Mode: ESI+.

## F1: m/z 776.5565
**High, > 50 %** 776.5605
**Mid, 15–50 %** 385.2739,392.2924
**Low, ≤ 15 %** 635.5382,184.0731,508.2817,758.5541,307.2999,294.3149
Ion formula C45H79NO7P+; adduct and structure open. Class: Glycerophospholipids. (p = 1.00). Retention time: 7.2 min.
Fragment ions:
m/z 776.5605 C45H79NO7P+ (precursor)
m/z 508.2817 C27H43NO6P+
m/z 184.0731 C5H15NO4P+

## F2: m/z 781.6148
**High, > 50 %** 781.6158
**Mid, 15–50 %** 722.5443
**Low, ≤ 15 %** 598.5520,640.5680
C43H87N2NaO6P+; most likely C43H87N2O6P as [M+Na]+. No structure assigned. Class: Sphingolipids. (p = 0.90). Retention time: 7.2 min.
Fragment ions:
m/z 781.6158 C43H87N2NaO6P+ (precursor)
m/z 722.5443 C40H78NNaO6P+ (loss of C3H9N)

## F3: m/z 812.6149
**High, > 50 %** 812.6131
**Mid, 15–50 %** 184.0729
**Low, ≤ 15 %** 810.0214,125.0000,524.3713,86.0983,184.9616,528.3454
Level 3: PC 38:3 | C46H86NO8P | [M+H]+. Retention time: 7.1 min.
Fragment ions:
m/z 812.6131 C46H87NO8P+ (precursor)
m/z 524.3713 C26H55NO7P+
m/z 184.0729 C5H15NO4P+
m/z 125.0000 C2H6O4P+

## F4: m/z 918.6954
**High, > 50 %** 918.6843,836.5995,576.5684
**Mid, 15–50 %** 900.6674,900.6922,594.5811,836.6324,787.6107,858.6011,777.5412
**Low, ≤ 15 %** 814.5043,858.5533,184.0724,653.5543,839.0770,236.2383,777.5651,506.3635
Unassigned. Retention time: 7.1 min.

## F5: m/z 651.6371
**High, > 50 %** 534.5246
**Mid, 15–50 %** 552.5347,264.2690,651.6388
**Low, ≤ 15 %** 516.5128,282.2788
Lipid Cer 41:2;O2 (C41H79NO3, [M+NH4]+); chains and positions are not fixed. (p = 0.91). Retention time: 7.1 min.
Fragment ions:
m/z 651.6388 C41H83N2O3+ (precursor)
m/z 552.5347 C35H70NO3+ (loss of C6H13N)
m/z 534.5246 C35H68NO2+ (loss of C6H15NO)
m/z 282.2788 C18H36NO+
m/z 264.2690 C18H34N+

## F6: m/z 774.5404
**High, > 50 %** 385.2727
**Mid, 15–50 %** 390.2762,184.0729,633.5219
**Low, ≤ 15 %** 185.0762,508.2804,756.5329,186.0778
Ion formula C45H77NO7P+; adduct and structure open. Class: Glycerophospholipids. (p = 1.00). Retention time: 6.7 min.
Fragment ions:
m/z 756.5329 C45H75NO6P+ (loss of H2O)
m/z 508.2804 C27H43NO6P+
m/z 390.2762 C20H41NO4P+
m/z 184.0729 C5H15NO4P+

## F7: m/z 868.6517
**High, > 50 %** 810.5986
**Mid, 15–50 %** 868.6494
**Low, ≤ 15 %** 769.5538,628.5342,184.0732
Unknown. Retention time: 6.9 min.

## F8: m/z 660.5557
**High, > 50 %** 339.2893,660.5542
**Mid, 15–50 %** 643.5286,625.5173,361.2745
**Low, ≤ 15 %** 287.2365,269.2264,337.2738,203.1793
DG 18:1_20:4, C41H70O5, [M+NH4]+; diacylglycerol by its class-specific fragments. Retention time: 7.6 min.
Fragment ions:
m/z 660.5542 C41H74NO5+ (precursor)
m/z 643.5286 C41H71O5+ (loss of NH3)
m/z 625.5173 C41H69O4+ (loss of H2O + NH3)
m/z 361.2745 C23H37O3+
m/z 339.2893 C21H39O3+
m/z 337.2738 C21H37O3+
m/z 287.2365 C20H31O+
m/z 269.2264 C20H29+

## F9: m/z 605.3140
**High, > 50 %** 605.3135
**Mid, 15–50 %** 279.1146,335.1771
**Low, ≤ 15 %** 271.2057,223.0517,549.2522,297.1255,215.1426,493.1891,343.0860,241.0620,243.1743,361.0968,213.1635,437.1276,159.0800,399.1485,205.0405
Tentative: Bis (2,4-di-tert-butylphenyl) pentaerythritol diphosphite (C33H50O6P2, [M+H]+), CC(C)(C)c1ccc(OP2OCC3(CO2)COP(Oc2ccc(C(C)(C)C)cc2C(C)(C)C)OC3)c(C(C)(C)C)c1, or a close isomer. Retention time: 7.2 min.
Fragment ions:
m/z 605.3135 C33H51O6P2+ (precursor)
m/z 335.1771 C19H28O3P+
m/z 279.1146 C15H20O3P+
m/z 271.2057 C19H27O+
m/z 243.1743 C17H23O+
m/z 223.0517 C11H12O3P+
m/z 215.1426 C15H19O+
m/z 213.1635 C16H21+
m/z 159.0800 C11H11O+

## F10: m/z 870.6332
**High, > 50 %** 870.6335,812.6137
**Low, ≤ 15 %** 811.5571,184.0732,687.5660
Unassigned. Retention time: 7.4 min.

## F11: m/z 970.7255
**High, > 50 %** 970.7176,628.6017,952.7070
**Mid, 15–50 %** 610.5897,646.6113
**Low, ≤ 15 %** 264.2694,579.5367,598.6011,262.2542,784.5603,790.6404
C54H100NO13+; most likely C54H99NO13 as [M+H]+. No structure assigned. Class: Sphingolipids. (p = 0.98). Retention time: 7.2 min.
Fragment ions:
m/z 970.7176 C54H100NO13+ (precursor)
m/z 952.7070 C54H98NO12+ (loss of H2O)
m/z 784.5603 C43H78NO11+ (loss of C11H22O2)
m/z 646.6113 C42H80NO3+
m/z 628.6017 C42H78NO2+
m/z 579.5367 C37H71O4+
m/z 264.2694 C18H34N+
m/z 262.2542 C18H32N+

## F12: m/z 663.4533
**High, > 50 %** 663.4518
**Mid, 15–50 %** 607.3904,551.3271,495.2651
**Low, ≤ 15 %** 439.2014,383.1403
Putatively Tris(2,4-di-tert-butylphenyl)phosphate (C42H63O4P, [M+H]+): c1(C(C)(C)C)cc(C(C)(C)C)ccc1OP(=O)(Oc1ccc(C(C)(C)C)cc1C(C)(C)C)Oc1ccc(C(C)(C)C)cc1C(C)(C)C. (Organic phosphoric acids and derivatives). Retention time: 7.6 min.
Fragment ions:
m/z 663.4518 C42H64O4P+ (precursor)
m/z 607.3904 C38H56O4P+ (loss of C4H8)
m/z 551.3271 C34H48O4P+ (loss of C8H16)
m/z 495.2651 C30H40O4P+ (loss of C12H24)
m/z 439.2014 C26H32O4P+
m/z 383.1403 C22H24O4P+

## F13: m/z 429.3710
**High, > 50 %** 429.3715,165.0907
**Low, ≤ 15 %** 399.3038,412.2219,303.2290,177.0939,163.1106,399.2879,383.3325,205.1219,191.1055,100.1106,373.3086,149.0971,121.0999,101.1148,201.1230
Ion formula C29H49O2+; adduct and structure open. (p = 0.96). Retention time: 7.5 min.
Fragment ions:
m/z 429.3715 C29H49O2+ (precursor)
m/z 383.3325 C27H43O+ (loss of C2H6O)
m/z 373.3086 C25H41O2+ (loss of C4H8)
m/z 205.1219 C13H17O2+
m/z 191.1055 C12H15O2+
m/z 165.0907 C10H13O2+
m/z 149.0971 C10H13O+

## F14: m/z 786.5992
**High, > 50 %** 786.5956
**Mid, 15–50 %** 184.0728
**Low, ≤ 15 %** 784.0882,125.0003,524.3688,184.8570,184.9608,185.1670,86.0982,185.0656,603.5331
[M+H]+ of PC 36:2, C44H84NO8P (rule-based lipid annotation). Retention time: 6.8 min.
Fragment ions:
m/z 786.5956 C44H85NO8P+ (precursor)
m/z 524.3688 C26H55NO7P+
m/z 184.0728 C5H15NO4P+
m/z 125.0003 C2H6O4P+

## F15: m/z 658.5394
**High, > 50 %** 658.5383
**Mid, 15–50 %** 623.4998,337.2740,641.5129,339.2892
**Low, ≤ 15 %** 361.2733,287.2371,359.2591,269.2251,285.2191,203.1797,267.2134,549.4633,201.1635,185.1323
Fragments are those of a diacylglycerol. Mass fits DG 38:6, C41H68O5, as [M+NH4]+. Retention time: 7.2 min.
Fragment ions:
m/z 658.5383 C41H72NO5+ (precursor)
m/z 641.5129 C41H69O5+ (loss of NH3)
m/z 623.4998 C41H67O4+ (loss of H2O + NH3)
m/z 549.4633 C38H61O2+ (loss of C3H11NO3)
m/z 361.2733 C23H37O3+
m/z 359.2591 C23H35O3+
m/z 339.2892 C21H39O3+
m/z 337.2740 C21H37O3+
m/z 287.2371 C20H31O+
m/z 269.2251 C20H29+
m/z 203.1797 C15H23+
m/z 201.1635 C15H21+

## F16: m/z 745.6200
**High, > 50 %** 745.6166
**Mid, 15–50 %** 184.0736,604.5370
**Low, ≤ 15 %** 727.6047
Level 3: SM 37:1;O2 | C42H85N2O6P | [M+H]+. Retention time: 6.8 min.
Fragment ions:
m/z 745.6166 C42H86N2O6P+ (precursor)
m/z 184.0736 C5H15NO4P+

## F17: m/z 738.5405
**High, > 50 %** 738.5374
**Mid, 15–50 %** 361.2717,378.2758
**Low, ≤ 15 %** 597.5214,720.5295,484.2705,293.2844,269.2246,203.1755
Level 3: related to PE O-36:5, with +CH2 (+14.0157 Da). Ion C42H77NO7P+, neutral C42H76NO7P. Likely change: one more CH2 (methylated form or homolog). The link is tentative. Retention time: 6.9 min.
Fragment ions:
m/z 738.5374 C42H77NO7P+ (precursor)
m/z 720.5295 C42H75NO6P+ (loss of H2O)
m/z 597.5214 C40H69O3+ (loss of C2H8NO4P)
m/z 378.2758 C19H41NO4P+
m/z 361.2717 C23H37O3+
m/z 293.2844 C20H37O+
m/z 269.2246 C20H29+

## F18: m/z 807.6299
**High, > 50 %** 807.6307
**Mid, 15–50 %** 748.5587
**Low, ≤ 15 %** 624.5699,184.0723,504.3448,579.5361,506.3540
Lipid SM 40:2;O2 (C45H89N2O6P, [M+Na]+); chains and positions are not fixed. (p = 0.99). Retention time: 7.3 min.
Fragment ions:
m/z 807.6307 C45H89N2NaO6P+ (precursor)
m/z 748.5587 C42H80NNaO6P+ (loss of C3H9N)

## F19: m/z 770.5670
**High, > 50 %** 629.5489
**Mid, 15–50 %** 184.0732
Ion formula C43H81NO8P+; adduct and structure open. Class: Glycerophospholipids. (p = 1.00). Retention time: 7.2 min.
Fragment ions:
m/z 629.5489 C41H73O4+ (loss of C2H8NO4P)
m/z 184.0732 C5H15NO4P+

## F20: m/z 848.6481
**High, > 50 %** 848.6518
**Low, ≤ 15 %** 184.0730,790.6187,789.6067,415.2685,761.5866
Lipid: PC O-42:6 (C50H90NO7P, [M+H]+). Sum composition; the individual chains are not resolved. Retention time: 7.5 min.
Fragment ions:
m/z 848.6518 C50H91NO7P+ (precursor)
m/z 790.6187 C48H87O6P+•
m/z 789.6067 C47H84NO6P+•
m/z 761.5866 C46H82O6P+ (loss of C4H9NO)
m/z 184.0730 C5H15NO4P+

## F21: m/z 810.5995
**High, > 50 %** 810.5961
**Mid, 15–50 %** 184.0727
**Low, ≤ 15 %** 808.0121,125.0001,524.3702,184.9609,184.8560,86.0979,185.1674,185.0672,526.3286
Fragments are those of a phosphatidylcholine. Mass fits PC 38:4, C46H84NO8P, as [M+H]+. Retention time: 6.8 min.
Fragment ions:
m/z 810.5961 C46H85NO8P+ (precursor)
m/z 524.3702 C26H55NO7P+
m/z 184.0727 C5H15NO4P+
m/z 125.0001 C2H6O4P+

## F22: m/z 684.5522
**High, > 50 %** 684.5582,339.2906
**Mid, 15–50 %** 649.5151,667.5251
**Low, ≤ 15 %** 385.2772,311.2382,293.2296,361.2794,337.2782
Lipid: DG 18:1_22:6 (C43H70O5, [M+NH4]+). Retention time: 7.5 min.
Fragment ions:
m/z 684.5582 C43H74NO5+ (precursor)
m/z 649.5151 C43H69O4+ (loss of H2O + NH3)
m/z 339.2906 C21H39O3+
m/z 311.2382 C22H31O+

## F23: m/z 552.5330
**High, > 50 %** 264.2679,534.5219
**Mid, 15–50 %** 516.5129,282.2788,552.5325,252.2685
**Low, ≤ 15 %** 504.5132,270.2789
Cer 18:1;O2/17:0, C35H69NO3, [M+H]+; ceramide by its class-specific fragments. Retention time: 7.0 min.
Fragment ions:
m/z 552.5325 C35H70NO3+ (precursor)
m/z 534.5219 C35H68NO2+ (loss of H2O)
m/z 516.5129 C35H66NO+ (loss of 2 H2O)
m/z 504.5132 C34H66NO+ (loss of CH4O2)
m/z 282.2788 C18H36NO+
m/z 270.2789 C17H36NO+
m/z 264.2679 C18H34N+
m/z 252.2685 C17H34N+

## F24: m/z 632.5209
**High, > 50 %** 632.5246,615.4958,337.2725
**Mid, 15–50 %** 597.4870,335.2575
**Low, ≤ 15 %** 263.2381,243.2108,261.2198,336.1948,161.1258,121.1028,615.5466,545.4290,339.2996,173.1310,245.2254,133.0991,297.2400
C39H70NO5+; most likely C39H66O5 as [M+NH4]+. No structure assigned. Class: Glycerolipids. (p = 0.99). Retention time: 6.9 min.
Fragment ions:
m/z 632.5246 C39H70NO5+ (precursor)
m/z 615.4958 C39H67O5+ (loss of NH3)
m/z 597.4870 C39H65O4+ (loss of H2O + NH3)
m/z 337.2725 C21H37O3+
m/z 335.2575 C21H35O3+
m/z 263.2381 C18H31O+
m/z 261.2198 C18H29O+
m/z 243.2108 C18H27+

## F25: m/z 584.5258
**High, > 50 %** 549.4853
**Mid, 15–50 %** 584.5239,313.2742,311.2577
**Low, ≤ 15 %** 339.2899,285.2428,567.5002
C35H70NO5+; most likely C35H66O5 as [M+NH4]+. No structure assigned. Class: Glycerolipids. (p = 1.00). Retention time: 7.4 min.
Fragment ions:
m/z 584.5239 C35H70NO5+ (precursor)
m/z 567.5002 C35H67O5+ (loss of NH3)
m/z 549.4853 C35H65O4+ (loss of H2O + NH3)
m/z 339.2899 C21H39O3+
m/z 313.2742 C19H37O3+
m/z 311.2577 C19H35O3+
m/z 285.2428 C17H33O3+

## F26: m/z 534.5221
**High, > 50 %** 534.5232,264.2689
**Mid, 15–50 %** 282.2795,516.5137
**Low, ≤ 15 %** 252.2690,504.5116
Ion formula C35H68NO2+; adduct and structure open. Class: Sphingolipids. (p = 1.00). Retention time: 7.0 min.
Fragment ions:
m/z 534.5232 C35H68NO2+ (precursor)
m/z 516.5137 C35H66NO+ (loss of H2O)
m/z 504.5116 C34H66NO+ (loss of CH2O)
m/z 282.2795 C18H36NO+
m/z 264.2689 C18H34N+
m/z 252.2690 C17H34N+

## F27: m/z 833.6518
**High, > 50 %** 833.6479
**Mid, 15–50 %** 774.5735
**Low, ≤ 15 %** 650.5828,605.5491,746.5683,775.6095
Lipid SM 42:3;O2 (C47H91N2O6P, [M+Na]+); chains and positions are not fixed. (p = 1.00). Retention time: 7.4 min.
Fragment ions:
m/z 833.6479 C47H91N2NaO6P+ (precursor)
m/z 774.5735 C44H82NNaO6P+ (loss of C3H9N)

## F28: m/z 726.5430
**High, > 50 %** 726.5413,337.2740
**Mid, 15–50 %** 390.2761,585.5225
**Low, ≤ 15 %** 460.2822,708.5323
Lipid PE O-36:4 (C41H76NO7P, [M+H]+); chains and positions are not fixed. (p = 0.99). Retention time: 6.8 min.
Fragment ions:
m/z 726.5413 C41H77NO7P+ (precursor)
m/z 708.5323 C41H75NO6P+ (loss of H2O)
m/z 585.5225 C39H69O3+ (loss of C2H8NO4P)
m/z 460.2822 C23H43NO6P+
m/z 390.2761 C20H41NO4P+
m/z 337.2740 C21H37O3+

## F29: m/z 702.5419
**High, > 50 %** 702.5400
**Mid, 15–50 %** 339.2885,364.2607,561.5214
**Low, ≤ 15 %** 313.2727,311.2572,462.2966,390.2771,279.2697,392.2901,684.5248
C39H77NO7P+; most likely C39H76NO7P as [M+H]+. No structure assigned. Class: Glycerophospholipids. (p = 1.00). Retention time: 7.1 min.
Fragment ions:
m/z 702.5400 C39H77NO7P+ (precursor)
m/z 561.5214 C37H69O3+ (loss of C2H8NO4P)
m/z 462.2966 C23H45NO6P+
m/z 390.2771 C20H41NO4P+
m/z 364.2607 C18H39NO4P+
m/z 339.2885 C21H39O3+
m/z 313.2727 C19H37O3+
m/z 311.2572 C19H35O3+

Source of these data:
Organism: Homo sapiens
Material: plasma
Method: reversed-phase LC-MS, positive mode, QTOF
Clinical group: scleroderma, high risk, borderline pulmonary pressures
Treatment: rest
Project: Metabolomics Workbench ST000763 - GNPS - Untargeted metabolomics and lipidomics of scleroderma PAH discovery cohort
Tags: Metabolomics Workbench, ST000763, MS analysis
